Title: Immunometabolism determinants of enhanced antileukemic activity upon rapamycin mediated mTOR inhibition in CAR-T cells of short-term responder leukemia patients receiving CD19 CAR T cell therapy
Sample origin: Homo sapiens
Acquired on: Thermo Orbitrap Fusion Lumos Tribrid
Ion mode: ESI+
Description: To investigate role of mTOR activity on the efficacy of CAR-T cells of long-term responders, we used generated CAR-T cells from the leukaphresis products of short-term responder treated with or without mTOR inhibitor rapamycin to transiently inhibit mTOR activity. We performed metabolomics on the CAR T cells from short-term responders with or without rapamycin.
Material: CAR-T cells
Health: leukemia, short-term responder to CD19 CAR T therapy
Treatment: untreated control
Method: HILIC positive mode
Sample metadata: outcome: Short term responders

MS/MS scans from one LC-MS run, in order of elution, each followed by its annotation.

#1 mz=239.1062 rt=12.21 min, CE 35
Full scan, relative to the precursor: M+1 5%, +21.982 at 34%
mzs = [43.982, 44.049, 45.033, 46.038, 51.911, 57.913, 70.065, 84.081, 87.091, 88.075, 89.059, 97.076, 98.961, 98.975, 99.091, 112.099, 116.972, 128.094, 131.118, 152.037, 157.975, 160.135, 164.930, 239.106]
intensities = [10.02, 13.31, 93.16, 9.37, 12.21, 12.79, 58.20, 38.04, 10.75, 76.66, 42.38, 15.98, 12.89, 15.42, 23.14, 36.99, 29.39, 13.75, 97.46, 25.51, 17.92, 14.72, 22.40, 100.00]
ann = ["", "C2H6N+", "C2H5O+", "", "", "", "C4H8N+", "C5H10N+", "", "C4H10NO+", "", "C5H9N2+", "", "", "C5H11N2+", "", "", "", "C6H15N2O+", "C4H10NO3S+", "", "", "", "C8H19N2O4S+ precursor"]
Result: Tentative: 4-(2-Hydroxyethyl)-1-piperazineethanesulfonic acid (C8H18N2O4S, [M+H]+), O=S(=O)(O)CCN1CCN(CCO)CC1, or a close isomer. (Organoheterocyclic compounds / Diazinanes)

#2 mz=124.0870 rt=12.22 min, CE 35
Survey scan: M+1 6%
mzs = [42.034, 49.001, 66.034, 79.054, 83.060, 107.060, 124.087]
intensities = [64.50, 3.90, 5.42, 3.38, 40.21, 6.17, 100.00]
ann = ["C2H4N+", "", "C4H4N+", "", "C4H7N2+", "C6H7N2+", "C6H10N3+ precursor"]
Result: Composition C6H10N3+; not identified further. Estimated probability 1.00.

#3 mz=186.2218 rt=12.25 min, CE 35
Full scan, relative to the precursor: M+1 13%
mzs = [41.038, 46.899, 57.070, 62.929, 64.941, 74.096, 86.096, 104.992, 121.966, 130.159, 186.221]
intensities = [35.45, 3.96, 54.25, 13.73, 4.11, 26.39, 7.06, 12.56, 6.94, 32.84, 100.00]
ann = ["C3H5+", "", "C4H9+", "", "", "C4H12N+", "C5H12N+", "", "", "C8H20N+", "C12H28N+ precursor"]
Result: Composition C12H28N+; not identified further. Likely class: Organonitrogen compounds. Estimated probability 1.00.

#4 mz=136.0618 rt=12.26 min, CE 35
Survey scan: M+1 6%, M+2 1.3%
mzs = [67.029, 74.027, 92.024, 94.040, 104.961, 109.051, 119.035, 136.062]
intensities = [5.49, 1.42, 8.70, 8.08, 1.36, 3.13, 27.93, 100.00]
ann = ["C3H3N2+", "", "C4H2N3+", "C4H4N3+", "", "C4H5N4+", "C5H3N4+", "C5H6N5+ precursor"]
Result: Composition C5H6N5+; not identified further. Likely class: Imidazopyrimidines. Possibly formed in the source. Estimated probability 1.00.

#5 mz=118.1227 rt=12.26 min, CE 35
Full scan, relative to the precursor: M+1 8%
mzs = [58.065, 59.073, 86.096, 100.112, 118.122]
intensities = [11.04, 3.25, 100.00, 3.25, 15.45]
ann = ["C3H8N+", "", "C5H12N+", "", "C6H16NO+ precursor"]
Result: Composition C6H16NO+; not identified further. Estimated probability 1.00.

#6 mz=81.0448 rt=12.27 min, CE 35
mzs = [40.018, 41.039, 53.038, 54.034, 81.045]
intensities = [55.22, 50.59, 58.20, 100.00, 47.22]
ann = ["C2H2N+", "C3H5+", "", "C3H4N+", "C4H5N2+ precursor"]
Result: Composition C4H5N2+; not identified further. Estimated probability 1.00.

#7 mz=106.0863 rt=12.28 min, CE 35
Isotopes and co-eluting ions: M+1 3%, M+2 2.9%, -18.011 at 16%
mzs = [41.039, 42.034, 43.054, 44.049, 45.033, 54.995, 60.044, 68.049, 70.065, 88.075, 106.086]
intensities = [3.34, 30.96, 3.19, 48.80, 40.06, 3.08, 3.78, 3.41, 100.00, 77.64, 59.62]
ann = ["C3H5+", "C2H4N+", "C3H7+", "C2H6N+", "C2H5O+", "", "", "", "C4H8N+", "C4H10NO+", "C4H12NO2+ precursor"]
Result: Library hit: Diethanolamine; C4H11NO2; [M+H]+; OCCNCCO. Belongs to Organic nitrogen compounds / Organonitrogen compounds.

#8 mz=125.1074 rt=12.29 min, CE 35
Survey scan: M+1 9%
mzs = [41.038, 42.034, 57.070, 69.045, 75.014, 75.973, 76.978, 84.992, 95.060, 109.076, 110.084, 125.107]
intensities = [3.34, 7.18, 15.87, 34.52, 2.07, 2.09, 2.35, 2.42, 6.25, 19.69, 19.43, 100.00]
ann = ["C3H5+", "C2H4N+", "C4H9+", "C3H5N2+", "", "", "", "", "C5H7N2+", "C6H9N2+", "", "C7H13N2+ precursor"]
Result: Composition C7H13N2+; not identified further. Likely class: Azoles. Estimated probability 1.00.

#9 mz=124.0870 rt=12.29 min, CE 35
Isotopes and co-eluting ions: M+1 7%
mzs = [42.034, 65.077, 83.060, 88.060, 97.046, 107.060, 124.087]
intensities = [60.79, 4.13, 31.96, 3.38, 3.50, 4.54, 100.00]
ann = ["C2H4N+", "", "C4H7N2+", "", "", "C6H7N2+", "C6H10N3+ precursor"]
Result: Composition C6H10N3+; not identified further. Estimated probability 1.00.

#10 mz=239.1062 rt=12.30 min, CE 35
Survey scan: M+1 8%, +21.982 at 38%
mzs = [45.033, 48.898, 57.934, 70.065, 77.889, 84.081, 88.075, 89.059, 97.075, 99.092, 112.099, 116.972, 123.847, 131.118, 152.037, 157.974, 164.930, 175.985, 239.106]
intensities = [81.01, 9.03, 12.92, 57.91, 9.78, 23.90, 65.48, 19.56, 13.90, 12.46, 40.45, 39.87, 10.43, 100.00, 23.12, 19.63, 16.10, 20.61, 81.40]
ann = ["C2H5O+", "", "", "C4H8N+", "", "C5H10N+", "C4H10NO+", "", "C5H9N2+", "C5H11N2+", "", "", "", "C6H15N2O+", "C4H10NO3S+", "", "", "", "C8H19N2O4S+ precursor"]
Result: [M+H]+ of C8H18N2O4S. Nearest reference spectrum 4-(2-Hydroxyethyl)-1-piperazineethanesulfonic acid, O=S(=O)(O)CCN1CCN(CCO)CC1; the fit is partial, so an isomer is as likely. Class: Organoheterocyclic compounds > Diazinanes.

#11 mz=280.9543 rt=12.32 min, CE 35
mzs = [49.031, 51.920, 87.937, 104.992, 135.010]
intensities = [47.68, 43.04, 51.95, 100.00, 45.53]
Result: Unassigned.

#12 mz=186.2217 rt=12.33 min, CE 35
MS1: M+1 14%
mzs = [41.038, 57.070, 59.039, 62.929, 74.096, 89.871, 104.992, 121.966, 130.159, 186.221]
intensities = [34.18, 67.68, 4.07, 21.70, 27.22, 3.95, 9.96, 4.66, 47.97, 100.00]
ann = ["C3H5+", "C4H9+", "", "", "C4H12N+", "", "", "", "C8H20N+", "C12H28N+ precursor"]
Result: Composition C12H28N+; not identified further. Likely class: Organonitrogen compounds. Estimated probability 1.00.

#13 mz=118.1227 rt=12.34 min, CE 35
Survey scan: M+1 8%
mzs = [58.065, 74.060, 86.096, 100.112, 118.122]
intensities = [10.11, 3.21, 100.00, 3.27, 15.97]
ann = ["C3H8N+", "", "C5H12N+", "", "C6H16NO+ precursor"]
Result: Composition C6H16NO+; not identified further. Estimated probability 1.00.

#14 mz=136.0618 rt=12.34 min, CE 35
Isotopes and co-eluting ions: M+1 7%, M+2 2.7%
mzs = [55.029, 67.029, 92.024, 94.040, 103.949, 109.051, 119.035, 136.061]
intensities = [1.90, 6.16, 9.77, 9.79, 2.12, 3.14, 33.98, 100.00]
ann = ["C2H3N2+", "C3H3N2+", "C4H2N3+", "C4H4N3+", "", "C4H5N4+", "C5H3N4+", "C5H6N5+ precursor"]
Result: [M+H]+, C5H5N5, Nc1ncnc2[nH]cnc12, Adenine [level 2]. (Organoheterocyclic compounds / Imidazopyrimidines)

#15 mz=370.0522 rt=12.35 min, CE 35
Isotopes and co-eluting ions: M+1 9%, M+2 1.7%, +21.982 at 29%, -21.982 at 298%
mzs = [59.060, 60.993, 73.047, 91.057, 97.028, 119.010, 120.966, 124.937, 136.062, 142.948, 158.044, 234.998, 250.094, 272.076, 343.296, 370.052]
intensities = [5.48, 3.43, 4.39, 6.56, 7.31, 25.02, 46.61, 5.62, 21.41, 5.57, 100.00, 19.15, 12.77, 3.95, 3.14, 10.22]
ann = ["", "", "", "", "C5H5O2+", "C5H4NaO2+", "", "", "C5H6N5+ protonated adenine", "", "", "", "", "", "", "C10H14N5NaO7P+ precursor"]
Result: Neutral formula C10H14N5O7P ([M+Na]+); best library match adenosine 5'-monophosphate, SMILES Nc1ncnc2c1ncn2C1OC(COP(=O)(O)O)C(O)C1O. Compound class: Purine nucleotides.

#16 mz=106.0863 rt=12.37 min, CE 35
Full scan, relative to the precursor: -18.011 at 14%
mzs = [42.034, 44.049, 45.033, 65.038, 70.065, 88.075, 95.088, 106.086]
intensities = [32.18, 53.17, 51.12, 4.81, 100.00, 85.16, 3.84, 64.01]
ann = ["C2H4N+", "C2H6N+", "C2H5O+", "", "C4H8N+", "C4H10NO+", "", "C4H12NO2+ precursor"]
Result: Diethanolamine, C4H11NO2, [M+H]+, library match (level 2). SMILES C(CO)NCCO. Compound class: Organonitrogen compounds.

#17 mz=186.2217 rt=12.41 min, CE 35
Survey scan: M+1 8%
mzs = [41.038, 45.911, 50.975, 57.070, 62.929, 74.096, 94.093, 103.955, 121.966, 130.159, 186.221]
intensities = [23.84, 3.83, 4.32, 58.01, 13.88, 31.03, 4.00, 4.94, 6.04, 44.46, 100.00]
ann = ["C3H5+", "", "", "C4H9+", "", "C4H12N+", "", "", "", "C8H20N+", "C12H28N+ precursor"]
Result: Composition C12H28N+; not identified further. Likely class: Organonitrogen compounds. Estimated probability 1.00.

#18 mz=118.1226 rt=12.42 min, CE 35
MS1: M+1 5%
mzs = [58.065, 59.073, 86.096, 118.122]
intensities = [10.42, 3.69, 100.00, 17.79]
ann = ["C3H8N+", "", "C5H12N+", "C6H16NO+ precursor"]
Result: Composition C6H16NO+; not identified further. Estimated probability 1.00.

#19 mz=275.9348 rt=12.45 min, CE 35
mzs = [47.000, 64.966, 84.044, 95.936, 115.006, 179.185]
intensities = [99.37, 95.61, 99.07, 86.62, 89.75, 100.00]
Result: No confident match or formula.

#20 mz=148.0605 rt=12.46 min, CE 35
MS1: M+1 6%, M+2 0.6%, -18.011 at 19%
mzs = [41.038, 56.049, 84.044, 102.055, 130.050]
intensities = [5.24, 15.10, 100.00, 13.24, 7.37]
ann = ["", "C3H6N+", "C4H6NO+", "C4H8NO2+", "C5H8NO3+"]
Result: Level 2: glutamic acid | C5H9NO4 | [M+H]+ | O=C(O)CCC(N)C(=O)O. Belongs to Organic acids and derivatives > Carboxylic acids and derivatives.

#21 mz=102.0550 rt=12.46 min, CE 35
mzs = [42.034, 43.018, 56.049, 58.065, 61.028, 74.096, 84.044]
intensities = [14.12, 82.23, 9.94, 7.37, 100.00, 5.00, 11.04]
ann = ["C2H4N+", "C2H3O+", "C3H6N+", "C3H8N+", "C2H5O2+", "", "C4H6NO+"]
Result: Composition C4H8NO2+; not identified further. Possibly formed in the source. Estimated probability 1.00.

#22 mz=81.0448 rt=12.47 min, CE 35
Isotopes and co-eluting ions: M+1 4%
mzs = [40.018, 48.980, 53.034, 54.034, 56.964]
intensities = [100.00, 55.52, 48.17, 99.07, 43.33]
ann = ["C2H2N+", "", "", "C3H4N+", ""]
Result: Composition C4H5N2+; not identified further. Estimated probability 1.00.
